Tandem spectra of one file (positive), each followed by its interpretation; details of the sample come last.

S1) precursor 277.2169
**VS (over 60%)** 91.056 [C7H7+]	93.071 [C7H9+]
**S (25 to 60%)** 79.055 [C6H7+]	81.072 [C6H9+]	95.051 [C6H7O+]	103.056 [C8H7+]	105.047	277.221 [precursor]
**M (5 to 25%)** 81.033 [C5H5O+]	107.084
What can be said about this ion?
Ion formula C18H29O2+; adduct and structure open. Estimated probability 1.00. Retention 189 s.

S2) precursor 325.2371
**VS (over 60%)** 81.072 [C6H9+]	95.087 [C7H11+]
**S (25 to 60%)** 79.056 [C6H7+]	83.048 [C5H7O+]	83.088	91.057	93.070 [C7H9+]	95.051 [C6H7O+]	151.113 [C10H15O+]	293.216 [C18H29O3+ (loss of CH4O)]
Best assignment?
Ion formula C19H33O4+; adduct and structure open. Estimated probability 1.00. Retention 189 s.

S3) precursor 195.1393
**VS (over 60%)** 79.056 [C6H7+]	81.070 [C6H9+]
**S (25 to 60%)** 91.057 [C7H7+]	93.069 [C7H9+]	131.086 [C10H11+ (loss of C2H8O2)]
**M (5 to 25%)** 77.041 [C6H5+]	105.072 [C8H9+ (loss of C4H10O2)]	107.093	135.042	135.121
Identity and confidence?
Ion formula C12H19O2+; adduct and structure open. Estimated probability 0.99. Retention 194 s.
Possible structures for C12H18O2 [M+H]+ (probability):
  Sedanolide, CCCCC1OC(=O)C2=CCCCC21, p=34%
  3-(3-oxocyclohexyl)cyclohexan-1-one, O=C1CCCC(C2CCCC(=O)C2)C1, p=5%
  2-hydroxytricyclo[7.2.1.02,7]dodecan-12-one, O=C1C2CCC1C1(O)CCCCC1C2, p=4%
  not listed, p=57%

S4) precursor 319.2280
**VS (over 60%)** 91.056 [C7H7+]	117.072 [C9H9+]
**S (25 to 60%)** 79.057 [C6H7+]	81.072 [C6H9+]	119.088 [C9H11+]
**M (5 to 25%)** 95.050 [C6H7O+]	105.071 [C8H9+]	115.057	129.071 [C10H9+]	133.102 [C10H13+]
Best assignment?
Ion formula C20H31O3+; adduct and structure open. Estimated probability 1.00. Retention 196 s.

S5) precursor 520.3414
**VS (over 60%)** 184.075 [C5H15NO4P+]
**S (25 to 60%)** 86.098 [C5H12N+]	125.002 [C2H6O4P+]
**M (5 to 25%)** 98.986 [H4O4P+]	104.108 [C5H14NO+]
**W (up to 5%)** 185.078	520.342 [precursor]
Identity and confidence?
lysophosphatidylcholine; LPC 18:2; C26H50NO7P; [M+H]+. Retention 198 s.

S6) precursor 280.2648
**VS (over 60%)** 81.071 [C6H9+]	95.087 [C7H11+]
**S (25 to 60%)** 79.055 [C6H7+]	109.102 [C8H13+]
**M (5 to 25%)** 83.086 [C6H11+]	91.056 [C7H7+]	93.072 [C7H9+]	105.047	107.086 [C8H11+]	123.083 [C8H11O+]
Annotation?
Ion formula C18H34NO+; adduct and structure open. Estimated probability 0.99. Retention 202 s.

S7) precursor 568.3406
**VS (over 60%)** 184.074 [C5H15NO4P+]
**S (25 to 60%)** 86.098 [C5H12N+]	104.109 [C5H14NO+]	125.001 [C2H6O4P+]
**M (5 to 25%)** 98.985 [H4O4P+]	143.011 [C2H8O5P+]	242.285 [C16H36N+]	568.341 [precursor]
**W (up to 5%)** 185.080
What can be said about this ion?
lysophosphatidylcholine; LPC 22:6; C30H50NO7P; [M+H]+. The chain is known only by its carbons and double bonds. Retention 202 s.

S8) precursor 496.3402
**VS (over 60%)** 104.108 [C5H14NO+]	184.075 [C5H15NO4P+]
**S (25 to 60%)** 86.098 [C5H12N+]	125.002 [C2H6O4P+]
**M (5 to 25%)** 98.986 [H4O4P+]	143.015	185.076	496.341 [precursor]
What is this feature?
[M+H]+ of LPC 16:0, C24H50NO7P (rule-based lipid annotation). Branching and the place of the chain on the backbone are not determined. Retention 206 s.

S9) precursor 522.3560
**VS (over 60%)** 184.075 [C5H15NO4P+]
**S (25 to 60%)** 86.098 [C5H12N+]	125.001 [C2H6O4P+]
**M (5 to 25%)** 98.985 [H4O4P+]	104.108 [C5H14NO+]	185.078
What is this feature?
lysophosphatidylcholine; LPC 18:1; C26H52NO7P; [M+H]+. The chain is known only by its carbons and double bonds. Retention 207 s.

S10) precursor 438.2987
**VS (over 60%)** 266.286 [C18H36N+]
**S (25 to 60%)** 267.288	438.297 [precursor]
**M (5 to 25%)** 84.082 [C5H10N+]	98.986 [H4O4P+]	155.011 [C3H8O5P+]	284.298 [C18H38NO+]	285.297	364.262 [C18H39NO4P+ (loss of C3H6O2)]	420.285
What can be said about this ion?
Tentative: LPE O-16:1 (C21H44NO6P, [M+H]+). Double-bond position and branching are not determined. Retention 207 s.

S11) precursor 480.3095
**VS (over 60%)** 86.098 [C5H12N+]	104.109 [C5H14NO+]	125.002 [C2H6O4P+]
**S (25 to 60%)** 184.075 [C5H15NO4P+]	339.291 [C21H39O3+]
**M (5 to 25%)** 79.056 [C6H7+]	81.072 [C6H9+]	83.087 [C6H11+]	95.087 [C7H11+]	98.986 [H4O4P+]
Identity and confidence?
Ion formula C23H47NO7P+; adduct and structure open. Estimated probability 1.00. Retention 207 s.

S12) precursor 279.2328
**VS (over 60%)** 81.072 [C6H9+]
**S (25 to 60%)** 79.056 [C6H7+]	95.087 [C7H11+]
**M (5 to 25%)** 81.034 [C5H5O+]	91.055 [C7H7+]	93.073	96.093	105.044	109.104 [C8H13+]	279.236 [precursor]
Identity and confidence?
Ion formula C18H31O2+; adduct and structure open. Estimated probability 1.00. Retention 208 s.

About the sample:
Source: Mus musculus
Acquired on: maXis
Health: uninfected control
Material: heart tissue
Dataset: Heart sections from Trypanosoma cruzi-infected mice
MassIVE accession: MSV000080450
